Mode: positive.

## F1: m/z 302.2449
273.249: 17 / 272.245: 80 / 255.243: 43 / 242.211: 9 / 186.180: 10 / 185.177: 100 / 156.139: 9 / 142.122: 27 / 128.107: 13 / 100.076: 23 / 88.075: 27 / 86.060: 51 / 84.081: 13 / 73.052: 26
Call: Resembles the [M+H]+ spectrum of Fragin (CCCCCCCC(=O)NCC(C(C)C)[N+]([O-])=NO, m/z 274.2125); the precursor differs by +C2H4. So [M+H]+ of C15H31N3O3. Probably C2H4 more (chain two carbons longer, or two methyls); the site is not known. RT = 11.6 min.
Peaks:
  84.081 C5H10N+
  86.060 C4H8NO+
  88.075 C4H10NO+
  100.076 C5H10NO+
  128.107 C7H14NO+
  142.122 C8H16NO+
  156.139 C9H18NO+
  242.211 C14H28NO2+ (CH4N2O lost)

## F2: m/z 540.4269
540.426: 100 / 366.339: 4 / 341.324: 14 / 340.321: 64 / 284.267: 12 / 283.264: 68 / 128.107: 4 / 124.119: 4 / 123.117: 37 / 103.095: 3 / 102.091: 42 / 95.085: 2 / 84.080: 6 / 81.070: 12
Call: The ion is C31H58NO6+. Class: Fatty Acyls. RT = 13.8 min.
Peaks:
  81.070 C6H9+
  84.080 C5H10N+
  102.091 C5H12NO+
  123.117 C9H15+
  128.107 C7H14NO+
  283.264 C18H35O2+
  340.321 C21H42NO2+
  540.426 C31H58NO6+ (precursor)

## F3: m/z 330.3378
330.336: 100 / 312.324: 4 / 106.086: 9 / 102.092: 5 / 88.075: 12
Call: The ion is C20H44NO2+. Class: Fatty Acyls. RT = 12.0 min.
Peaks:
  312.324 C20H42NO+ (H2O lost)
  330.336 C20H44NO2+ (precursor)

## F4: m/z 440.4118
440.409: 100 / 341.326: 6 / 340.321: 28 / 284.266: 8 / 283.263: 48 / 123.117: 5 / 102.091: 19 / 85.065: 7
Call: C27H54NO3+; most likely C27H53NO3 as [M+H]+. No structure assigned. Class: Fatty Acyls. RT = 13.7 min.
Peaks:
  85.065 C5H9O+
  102.091 C5H12NO+
  123.117 C9H15+
  283.263 C18H35O2+
  340.321 C21H42NO2+
  440.409 C27H54NO3+ (precursor)
Ranked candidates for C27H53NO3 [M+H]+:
  CCCCCCCCCCCCCCCC(=O)OCCN1C(C)(C)CC(O)CC1(C)C (in silico) 0.21
  other 0.79

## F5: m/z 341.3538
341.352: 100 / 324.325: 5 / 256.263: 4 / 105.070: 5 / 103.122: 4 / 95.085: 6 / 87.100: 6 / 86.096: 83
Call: C21H45N2O+; most likely C21H44N2O as [M+H]+. No structure assigned. Class: Fatty Acyls. RT = 11.9 min.
Peaks:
  86.096 C5H12N+
  95.085 C7H11+
  103.122 C5H15N2+
  105.070 C8H9+
  256.263 C16H34NO+ (C5H11N lost)
  324.325 C21H42NO+ (NH3 lost)
  341.352 C21H45N2O+ (precursor)
Ranked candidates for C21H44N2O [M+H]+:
  N-(5-aminopentyl)hexadecanamide, CCCCCCCCCCCCCCCC(=O)NCCCCCN (in silico) 0.11
  other 0.89

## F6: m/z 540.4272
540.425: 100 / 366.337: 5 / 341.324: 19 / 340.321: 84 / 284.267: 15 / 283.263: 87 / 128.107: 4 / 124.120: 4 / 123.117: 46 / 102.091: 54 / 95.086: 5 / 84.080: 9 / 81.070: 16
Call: The ion is C31H58NO6+. Class: Fatty Acyls. RT = 14.1 min.
Peaks:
  81.070 C6H9+
  84.080 C5H10N+
  95.086 C7H11+
  102.091 C5H12NO+
  123.117 C9H15+
  128.107 C7H14NO+
  283.263 C18H35O2+
  340.321 C21H42NO2+
  366.337 C23H44NO2+
  540.425 C31H58NO6+ (precursor)

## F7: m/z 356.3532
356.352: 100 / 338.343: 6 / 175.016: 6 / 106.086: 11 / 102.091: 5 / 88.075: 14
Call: C22H46NO2+; most likely C22H45NO2 as [M+H]+. No structure assigned. RT = 12.5 min.
Peaks:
  88.075 C4H10NO+
  102.091 C5H12NO+
  106.086 C4H12NO2+
  338.343 C22H44NO+ (H2O lost)
  356.352 C22H46NO2+ (precursor)
Ranked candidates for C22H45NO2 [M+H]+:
  n-oleyldiethanolamine, CCCCCCCCC=CCCCCCCCCN(CCO)CCO 0.27
  other 0.73

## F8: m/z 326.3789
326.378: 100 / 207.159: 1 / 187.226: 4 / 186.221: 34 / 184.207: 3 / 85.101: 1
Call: Didecyl-dimethylammonium, CCCCCCCCCC[N+](C)(C)CCCCCCCCCC or a close isomer (C22H48N, [M]+). Class: Organonitrogen compounds. RT = 14.0 min.
Peaks:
  184.207 C12H26N+
  186.221 C12H28N+
  326.378 C22H48N+ (precursor)
Ranked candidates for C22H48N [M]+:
  Didecyl-dimethylammonium, CCCCCCCCCC[N+](C)(C)CCCCCCCCCC 0.96
  other 0.04

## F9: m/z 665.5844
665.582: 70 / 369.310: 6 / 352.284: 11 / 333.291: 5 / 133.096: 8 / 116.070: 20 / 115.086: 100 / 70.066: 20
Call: C40H77N2O5+; most likely C40H76N2O5 as [M+H]+. No structure assigned. Class: Carboxylic acids and derivatives. RT = 13.5 min.
Peaks:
  70.066 C4H8N+
  115.086 C5H11N2O+
  116.070 C5H10NO2+
  133.096 C5H13N2O2+
  352.284 C21H38NO3+
  369.310 C21H41N2O3+
  665.582 C40H77N2O5+ (precursor)
Ranked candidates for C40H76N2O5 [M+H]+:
  CCCCCCCCCCCCCC(CC(=O)NC(CCCN)C(=O)O)OC(=O)CCCCCCCCCC1CC1CCCCCC 0.47
  CCCCCCCCCC=CCCCCCCCC(=O)OC(CCCCCCCC)CCCCCCC(=O)NC(CCCN)C(=O)O 0.12
  CCCCCCC=CCCCCCCCC(=O)OC(CCCCCCCCCC)CCCCCCCC(=O)NC(CCCN)C(=O)O 0.03
  other 0.38

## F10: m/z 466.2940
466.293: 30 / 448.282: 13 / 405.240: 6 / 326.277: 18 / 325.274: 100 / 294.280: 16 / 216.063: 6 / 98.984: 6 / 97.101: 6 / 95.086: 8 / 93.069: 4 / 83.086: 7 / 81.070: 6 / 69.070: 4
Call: Fragments are those of a lysophosphatidylethanolamine. Mass fits LPE 17:1, C22H44NO7P, as [M+H]+. RT = 11.4 min.
Peaks:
  69.070 C5H9+
  81.070 C6H9+
  83.086 C6H11+
  93.069 C7H9+
  95.086 C7H11+
  97.101 C7H13+
  98.984 H4O4P+
  216.063 C5H15NO6P+
  294.280 C19H36NO+
  325.274 C20H37O3+
  405.240 C20H38O6P+ (C2H7NO lost)
  448.282 C22H43NO6P+ (H2O lost)
  466.293 C22H45NO7P+ (precursor)

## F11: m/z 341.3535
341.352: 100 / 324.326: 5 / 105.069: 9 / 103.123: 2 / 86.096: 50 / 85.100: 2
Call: C21H45N2O+; most likely C21H44N2O as [M+H]+. No structure assigned. RT = 12.0 min.
Peaks:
  85.100 C6H13+
  86.096 C5H12N+
  103.123 C5H15N2+
  105.069 C8H9+
  324.326 C21H42NO+ (NH3 lost)
  341.352 C21H45N2O+ (precursor)
Ranked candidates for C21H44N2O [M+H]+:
  N-(5-aminopentyl)hexadecanamide, CCCCCCCCCCCCCCCC(=O)NCCCCCN (in silico) 0.10
  other 0.90

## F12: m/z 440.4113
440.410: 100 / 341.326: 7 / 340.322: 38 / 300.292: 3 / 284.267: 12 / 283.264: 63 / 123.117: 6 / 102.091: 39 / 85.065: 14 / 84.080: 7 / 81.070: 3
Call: C27H54NO3+; most likely C27H53NO3 as [M+H]+. No structure assigned. Class: Fatty Acyls. RT = 13.5 min.
Peaks:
  81.070 C6H9+
  84.080 C5H10N+
  85.065 C5H9O+
  102.091 C5H12NO+
  123.117 C9H15+
  283.264 C18H35O2+
  340.322 C21H42NO2+
  440.410 C27H54NO3+ (precursor)
Ranked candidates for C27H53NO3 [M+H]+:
  CCCCCCCCCCCCCCCC(=O)OCCN1C(C)(C)CC(O)CC1(C)C (in silico) 0.21
  other 0.79

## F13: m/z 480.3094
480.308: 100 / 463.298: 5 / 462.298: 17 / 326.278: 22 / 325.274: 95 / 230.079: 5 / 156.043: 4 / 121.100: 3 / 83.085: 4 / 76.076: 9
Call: C23H47NO7P+; most likely C23H46NO7P as [M+H]+. No structure assigned. Class: Glycerophospholipids. RT = 11.5 min.
Peaks:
  76.076 C3H10NO+
  230.079 C6H17NO6P+
  325.274 C20H37O3+
  462.298 C23H45NO6P+ (H2O lost)
  480.308 C23H47NO7P+ (precursor)
Ranked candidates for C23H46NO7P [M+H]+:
  CCCCCCCC=CCCCCCCCC(=O)OCC(O)COP(=O)(O)OCCNC (in silico) 0.15
  CCCCCCC1CC1CCCCCCCC(=O)OCC(O)COP(=O)(O)OCCNC (in silico) 0.04
  other 0.81

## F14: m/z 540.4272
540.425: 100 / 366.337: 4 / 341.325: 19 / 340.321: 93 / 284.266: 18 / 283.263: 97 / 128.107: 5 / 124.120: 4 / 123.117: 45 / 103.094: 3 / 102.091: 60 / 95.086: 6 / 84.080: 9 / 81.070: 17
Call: C31H58NO6+; most likely C31H57NO6 as [M+H]+. No structure assigned. Class: Fatty Acyls. RT = 13.8 min.
Peaks:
  81.070 C6H9+
  84.080 C5H10N+
  95.086 C7H11+
  102.091 C5H12NO+
  123.117 C9H15+
  128.107 C7H14NO+
  283.263 C18H35O2+
  340.321 C21H42NO2+
  366.337 C23H44NO2+
  540.425 C31H58NO6+ (precursor)
Ranked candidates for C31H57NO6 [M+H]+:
  CCCCCCCCCCCCCCCC(=O)OCCN1C(C)(C)CC(OC(=O)CCC(=O)O)CC1(C)C (in silico) 0.23
  other 0.77

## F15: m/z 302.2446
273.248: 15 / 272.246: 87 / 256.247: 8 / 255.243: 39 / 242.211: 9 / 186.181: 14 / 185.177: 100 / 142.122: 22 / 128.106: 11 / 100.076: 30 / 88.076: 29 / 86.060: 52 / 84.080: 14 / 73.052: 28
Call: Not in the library, but it fragments like Fragin (CCCCCCCC(=O)NCC(C(C)C)[N+]([O-])=NO) offset by +28.0313 = +C2H4. So [M+H]+ of C15H31N3O3. Suggests C2H4 more (chain two carbons longer, or two methyls). RT = 11.6 min.
Peaks:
  84.080 C5H10N+
  86.060 C4H8NO+
  88.076 C4H10NO+
  100.076 C5H10NO+
  128.106 C7H14NO+
  142.122 C8H16NO+
  242.211 C14H28NO2+ (CH4N2O lost)

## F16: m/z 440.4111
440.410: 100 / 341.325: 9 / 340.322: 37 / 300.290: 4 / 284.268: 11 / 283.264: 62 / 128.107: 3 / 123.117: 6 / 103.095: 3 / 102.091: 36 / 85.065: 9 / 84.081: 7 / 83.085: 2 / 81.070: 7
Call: C27H54NO3+; most likely C27H53NO3 as [M+H]+. No structure assigned. RT = 13.7 min.
Peaks:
  81.070 C6H9+
  83.085 C6H11+
  84.081 C5H10N+
  85.065 C5H9O+
  102.091 C5H12NO+
  123.117 C9H15+
  128.107 C7H14NO+
  283.264 C18H35O2+
  300.290 C18H38NO2+
  340.322 C21H42NO2+
  440.410 C27H54NO3+ (precursor)
Ranked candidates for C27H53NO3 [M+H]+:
  CCCCCCCCCCCCCCCC(=O)OCCN1C(C)(C)CC(O)CC1(C)C (in silico) 0.20
  other 0.80

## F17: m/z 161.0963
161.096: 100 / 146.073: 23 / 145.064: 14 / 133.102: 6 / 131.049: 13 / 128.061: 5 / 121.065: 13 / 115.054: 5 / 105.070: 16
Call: The ion is C11H13O+. RT = 12.0 min.
Peaks:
  105.070 C8H9+ (C3H4O lost)
  115.054 C9H7+ (C2H6O lost)
  121.065 C8H9O+ (C3H4 lost)
  131.049 C9H7O+ (C2H6 lost)
  133.102 C10H13+ (CO lost)
  145.064 C10H9O+ (CH4 lost)
  146.073 C10H10O+•
  161.096 C11H13O+ (precursor)

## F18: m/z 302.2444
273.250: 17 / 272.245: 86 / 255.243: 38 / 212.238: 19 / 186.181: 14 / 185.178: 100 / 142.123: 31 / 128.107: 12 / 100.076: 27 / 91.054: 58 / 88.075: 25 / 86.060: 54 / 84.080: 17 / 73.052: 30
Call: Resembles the [M+H]+ spectrum of Fragin (CCCCCCCC(=O)NCC(C(C)C)[N+]([O-])=NO, m/z 274.2125); the precursor differs by +C2H4. Ion C15H32N3O3+, neutral C15H31N3O3. Reads as C2H4 more (chain two carbons longer, or two methyls). Treat the relationship as a lead only. RT = 11.8 min.
Peaks:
  84.080 C5H10N+
  86.060 C4H8NO+
  88.075 C4H10NO+
  100.076 C5H10NO+
  128.107 C7H14NO+
  142.123 C8H16NO+

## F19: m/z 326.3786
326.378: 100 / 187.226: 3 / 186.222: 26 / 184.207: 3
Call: Didecyl-dimethylammonium, CCCCCCCCCC[N+](C)(C)CCCCCCCCCC or a close isomer (C22H48N, [M]+). Class: Organonitrogen compounds. RT = 13.9 min.
Peaks:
  186.222 C12H28N+
  326.378 C22H48N+ (precursor)
Ranked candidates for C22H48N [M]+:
  Didecyl-dimethylammonium, CCCCCCCCCC[N+](C)(C)CCCCCCCCCC 0.96
  other 0.04

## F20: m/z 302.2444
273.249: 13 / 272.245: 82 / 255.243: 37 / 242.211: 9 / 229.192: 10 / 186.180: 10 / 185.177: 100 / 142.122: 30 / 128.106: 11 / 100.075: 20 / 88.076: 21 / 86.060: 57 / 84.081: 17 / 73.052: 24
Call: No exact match. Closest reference: Fragin, CCCCCCCC(=O)NCC(C(C)C)[N+]([O-])=NO ([M+H]+ 274.2125), shifted by +28.0313 (+C2H4). Ion C15H32N3O3+, neutral C15H31N3O3. Most simply C2H4 more (chain two carbons longer, or two methyls), position undetermined. RT = 11.6 min.
Peaks:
  84.081 C5H10N+
  86.060 C4H8NO+
  88.076 C4H10NO+
  100.075 C5H10NO+
  128.106 C7H14NO+
  142.122 C8H16NO+
  229.192 C12H25N2O2+ (C3H7NO lost)
  242.211 C14H28NO2+ (CH4N2O lost)

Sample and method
Organism: Burkholderia
MS platform: impact
Medium: LB
Strain: Burkholderia cenocepacia K56-2
Extract: ethyl acetate
Genotype: wild type
Study: Burkholderia trimethoprim LB
Tags: Burkholderia, Trimethoprim
Repository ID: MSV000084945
